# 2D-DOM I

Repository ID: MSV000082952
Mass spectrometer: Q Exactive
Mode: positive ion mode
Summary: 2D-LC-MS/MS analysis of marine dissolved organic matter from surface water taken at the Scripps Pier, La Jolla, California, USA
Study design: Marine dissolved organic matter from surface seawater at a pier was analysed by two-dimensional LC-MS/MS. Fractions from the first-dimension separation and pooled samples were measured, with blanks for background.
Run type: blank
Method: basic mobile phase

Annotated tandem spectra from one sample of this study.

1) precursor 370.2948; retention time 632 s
m/z: 85.102; Int: 270 C6H13+ / m/z: 89.060; Int: 295 / m/z: 93.070; Int: 79 C7H9+ / m/z: 121.065; Int: 707 C8H9O+ / m/z: 133.086; Int: 189 / m/z: 139.075; Int: 81 C8H11O2+ / m/z: 147.080; Int: 41 C10H11O+ / m/z: 165.091; Int: 542 C10H13O2+ / m/z: 209.117; Int: 41 / m/z: 227.128; Int: 999 C12H19O4+
ID: C21H40NO4+; most likely C21H36O4 as [M+NH4]+. No structure assigned. Class: Phenol ethers.
Possible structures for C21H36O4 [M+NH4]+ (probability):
CCCCCCC(C)(C)c1ccc(OCCOCCOCCO)cc1: 29%
none of these: 71%

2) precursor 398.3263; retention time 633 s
m/z: 81.070; Int: 39 / m/z: 95.016; Int: 37 / m/z: 97.102; Int: 41 C7H13+ / m/z: 109.102; Int: 40 C8H13+ / m/z: 145.043; Int: 154 / m/z: 146.044; Int: 55 / m/z: 163.148; Int: 47 C12H19+ / m/z: 198.185; Int: 84 C12H24NO+ / m/z: 380.317; Int: 999 C23H42NO3+ / m/z: 398.327; Int: 937 C23H44NO4+ precursor
ID: Ion formula probably C23H44NO4+.

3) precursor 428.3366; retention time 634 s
m/z: 93.070; Int: 168 C7H9+ / m/z: 95.086; Int: 152 C7H11+ / m/z: 109.102; Int: 202 C8H13+ / m/z: 121.065; Int: 300 C8H9O+ / m/z: 165.091; Int: 619 C10H13O2+ / m/z: 212.165; Int: 174 C12H22NO2+ / m/z: 226.180; Int: 999 C13H24NO2+ / m/z: 233.190; Int: 202 C16H25O+ / m/z: 241.144; Int: 150 C13H21O4+ / m/z: 277.216; Int: 698
ID: Ion formula probably C24H46NO5+.

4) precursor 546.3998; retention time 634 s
m/z: 89.060; Int: 999 / m/z: 121.065; Int: 700 C8H9O+ / m/z: 133.086; Int: 788 / m/z: 149.096; Int: 201 C10H13O+ / m/z: 165.091; Int: 379 C10H13O2+ / m/z: 177.112; Int: 279 / m/z: 209.117; Int: 199 C12H17O3+ / m/z: 291.232; Int: 265 C19H31O2+ / m/z: 403.233; Int: 367 C20H35O8+ / m/z: 529.374; Int: 212 C29H53O8+
ID: Composition C29H56NO8+; not identified further. Class: Benzene and substituted derivatives.

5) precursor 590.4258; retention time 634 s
m/z: 87.045; Int: 209 C4H7O2+ / m/z: 89.060; Int: 999 / m/z: 100.113; Int: 222 / m/z: 121.065; Int: 398 C8H9O+ / m/z: 133.086; Int: 713 / m/z: 135.081; Int: 239 C9H11O+ / m/z: 149.096; Int: 175 C10H13O+ / m/z: 165.091; Int: 235 C10H13O2+ / m/z: 177.112; Int: 184 / m/z: 291.231; Int: 274
ID: Composition C31H60NO9+; not identified further. Class: Phenol ethers.
